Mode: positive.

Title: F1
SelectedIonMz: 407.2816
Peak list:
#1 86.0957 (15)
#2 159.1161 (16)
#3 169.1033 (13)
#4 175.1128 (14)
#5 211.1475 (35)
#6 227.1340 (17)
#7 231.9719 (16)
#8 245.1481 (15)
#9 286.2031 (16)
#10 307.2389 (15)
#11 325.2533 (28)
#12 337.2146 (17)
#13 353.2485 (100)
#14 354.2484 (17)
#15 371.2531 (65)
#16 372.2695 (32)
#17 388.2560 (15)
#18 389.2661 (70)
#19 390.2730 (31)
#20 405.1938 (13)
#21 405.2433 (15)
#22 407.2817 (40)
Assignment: No annotation. Eluted at 4.7 min.

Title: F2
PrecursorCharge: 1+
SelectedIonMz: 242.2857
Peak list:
#1 85.1017 (17) C6H13+
#2 86.0954 (4)
#3 113.1328 (3) C8H17+
#4 178.1453 (3)
#5 193.0513 (3)
#6 218.1510 (2)
#7 227.1492 (4)
#8 228.2046 (4)
#9 242.2858 (100) C16H36N+ precursor
Assignment: The ion is C16H36N+. Class: Organonitrogen compounds. Estimated probability 0.99. Eluted at 7.7 min.

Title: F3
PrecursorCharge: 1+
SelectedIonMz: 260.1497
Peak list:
#1 79.0524 (9)
#2 117.0738 (8)
#3 119.0862 (44) C9H11+
#4 123.0417 (9)
#5 134.1037 (7)
#6 137.0628 (15)
#7 137.0966 (10) C9H13O+
#8 161.0980 (8)
#9 165.0907 (56) C10H13O2+ (C2H9NO3 lost)
#10 179.1075 (57) C11H15O2+ (CH7NO3 lost)
#11 180.1138 (7)
#12 189.0954 (10)
#13 191.1043 (7)
#14 200.1611 (7)
#15 207.1024 (24) C12H15O3+ (2 H2O + NH3 lost)
#16 208.0952 (7)
#17 223.1315 (13)
#18 225.1118 (100) C12H17O4+ (H2O + NH3 lost)
#19 226.1205 (14) C12H18O4+•
#20 243.1224 (48) C12H19O5+ (NH3 lost)
#21 257.0717 (9)
#22 260.1531 (8) C12H22NO5+ precursor
Assignment: C12H22NO5+; most likely C12H18O5 as [M+NH4]+. No structure assigned. Estimated probability 0.94. Eluted at 2.7 min.

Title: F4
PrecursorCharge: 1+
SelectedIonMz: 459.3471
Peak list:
#1 145.1019 (14) C11H13+
#2 173.1340 (21) C13H17+
#3 175.1492 (19) C13H19+
#4 177.1641 (26) C13H21+
#5 187.1488 (24) C14H19+
#6 189.1633 (19) C14H21+
#7 201.1662 (31)
#8 203.1795 (13) C15H23+
#9 217.1955 (14) C16H25+
#10 233.1543 (51) C15H21O2+
#11 247.1711 (18) C16H23O2+
#12 285.2414 (24)
#13 357.2780 (22) C24H37O2+
#14 367.2942 (14)
#15 413.3382 (17)
#16 415.2856 (23) C26H39O4+ (C3H8 lost)
#17 416.2897 (26)
#18 423.3235 (31)
#19 425.3439 (26)
#20 441.3351 (100) C29H45O3+ (H2O lost)
#21 442.3359 (14)
#22 443.3532 (20)
Assignment: The ion is C29H47O4+. Estimated probability 0.98. Eluted at 6.8 min.

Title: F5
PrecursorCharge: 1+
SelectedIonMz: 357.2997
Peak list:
#1 109.0980 (14)
#2 121.1027 (16)
#3 123.1164 (8) C9H15+
#4 135.1181 (23) C10H15+
#5 137.1325 (24) C10H17+
#6 139.1084 (13)
#7 149.1352 (20)
#8 151.1486 (8) C11H19+
#9 161.1040 (9)
#10 188.1322 (10)
#11 199.1307 (9)
#12 217.1669 (8)
#13 247.2435 (30) C18H31+
#14 265.2523 (100) C18H33O+ (C3H8O3 lost)
#15 266.2614 (11)
#16 307.2308 (12)
#17 307.2584 (13)
#18 339.2896 (79) C21H39O3+ (H2O lost)
#19 340.3063 (10)
#20 349.2198 (11)
#21 349.2616 (9)
#22 355.2847 (14)
Assignment: The ion is C21H41O4+. Estimated probability 1.00. Eluted at 8.4 min.

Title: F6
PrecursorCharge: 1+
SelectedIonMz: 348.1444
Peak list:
#1 120.0809 (13) C8H10N+
#2 132.0301 (16) C4H6NO4+
#3 242.1580 (13)
#4 249.0928 (13) C17H13O2+ (CH9NO4 lost)
#5 253.0855 (12) C16H13O3+ (C2H9NO3 lost)
#6 256.0871 (12)
#7 266.1482 (12)
#8 267.1032 (38) C17H15O3+ (CH7NO3 lost)
#9 283.1696 (23)
#10 285.1141 (25) C17H17O4+ (CH5NO2 lost)
#11 287.1491 (13)
#12 289.1732 (16)
#13 295.0963 (100) C18H15O4+ (2 H2O + NH3 lost)
#14 296.1026 (20)
#15 313.1073 (66) C18H17O5+ (H2O + NH3 lost)
#16 314.1125 (17)
#17 320.1004 (19)
#18 323.1419 (13)
#19 325.0856 (14)
#20 346.1386 (25)
#21 346.1864 (13)
#22 348.1432 (32) C18H22NO6+ precursor
Assignment: The ion is C18H22NO6+. Estimated probability 0.92. Eluted at 3.4 min.

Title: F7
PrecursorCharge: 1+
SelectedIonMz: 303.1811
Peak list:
#1 102.0260 (7)
#2 113.0606 (9) C6H9O2+
#3 115.0761 (45) C6H11O2+
#4 119.0861 (30) C9H11+
#5 145.1011 (8) C11H13+
#6 159.1160 (76)
#7 161.1304 (17)
#8 175.1529 (11)
#9 179.1096 (15)
#10 203.1437 (100) C14H19O+
#11 204.1461 (19)
#12 211.0754 (10)
#13 219.1492 (8)
#14 221.1548 (85) C14H21O2+ (CH6O4 lost)
#15 222.1580 (15)
#16 231.1358 (9)
#17 249.1552 (9)
#18 267.1611 (24) C15H23O4+ (2 H2O lost)
#19 284.0938 (9)
#20 286.1649 (11)
#21 301.1081 (11)
#22 303.1777 (16) C15H27O6+ precursor
Assignment: The ion is C15H27O6+. Another ion of the same compound would help confirm this. Estimated probability 0.92. Eluted at 2.9 min.

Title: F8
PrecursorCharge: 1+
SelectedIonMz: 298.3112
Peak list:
#1 99.1193 (2)
#2 102.0910 (3) C5H12NO+
#3 103.0938 (3)
#4 111.1187 (2)
#5 117.0917 (2)
#6 133.0884 (2)
#7 177.1314 (2)
#8 184.8908 (3)
#9 215.1116 (2)
#10 219.2145 (6)
#11 256.2658 (45) C16H34NO+ (C3H6 lost)
#12 256.9699 (2)
#13 257.2677 (6)
#14 262.2877 (4)
#15 278.1077 (2)
#16 279.2427 (3)
#17 282.2733 (2)
#18 284.1479 (2)
#19 295.0634 (2)
#20 296.1577 (2)
#21 296.2518 (2)
#22 298.3098 (100) C19H40NO+ precursor
Assignment: C19H40NO+; most likely C19H39NO as [M+H]+. No structure assigned. Estimated probability 0.98. Eluted at 10.8 min.
Possible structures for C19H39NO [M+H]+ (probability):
Hexadecanoic acid propylamide, CCCCCCCCCCCCCCCC(=O)NCCC 16%
none of these 84%

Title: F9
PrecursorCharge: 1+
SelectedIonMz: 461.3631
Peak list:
#1 95.0838 (23)
#2 119.0853 (19) C9H11+
#3 133.1018 (47) C10H13+
#4 159.1210 (19)
#5 173.1332 (31) C13H17+
#6 175.1484 (19) C13H19+
#7 177.1640 (29) C13H21+
#8 189.1636 (41) C14H21+
#9 203.1803 (28) C15H23+
#10 215.1816 (22) C16H23+
#11 349.2858 (20)
#12 357.2813 (29) C24H37O2+
#13 367.3005 (57) C26H39O+ (C3H10O3 lost)
#14 407.3363 (31)
#15 413.2422 (31)
#16 421.7827 (24)
#17 425.3421 (93) C29H45O2+ (2 H2O lost)
#18 426.3423 (31)
#19 431.2565 (42)
#20 443.3536 (100) C29H47O3+ (H2O lost)
#21 444.3531 (32)
#22 459.3499 (27)
Assignment: The ion is C29H49O4+. Estimated probability 1.00. Eluted at 6.7 min.

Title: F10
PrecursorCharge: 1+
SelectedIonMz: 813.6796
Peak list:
#1 124.9998 (6) C2H6O4P+
#2 184.0744 (100) C5H15NO4P+
#3 185.0773 (8)
#4 809.5961 (3)
#5 810.5974 (6)
#6 811.6711 (14)
#7 813.6789 (17) C47H94N2O6P+ precursor
Assignment: [M+H]+ of SM 42:2;O2, C47H93N2O6P. Estimated probability 0.93. Eluted at 11.8 min.

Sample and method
Organism or sample type: Mus musculus
Mass spectrometer: maXis
Antibiotics: none
Health: NASH, CD8KO
Extract: ethanol-water (9:1)
Strain: C57Bl/6
Method: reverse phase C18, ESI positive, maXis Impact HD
Treatment: normal chow diet
Material: feces
Time: 6 months
Genotype: Cd8a knockout
Data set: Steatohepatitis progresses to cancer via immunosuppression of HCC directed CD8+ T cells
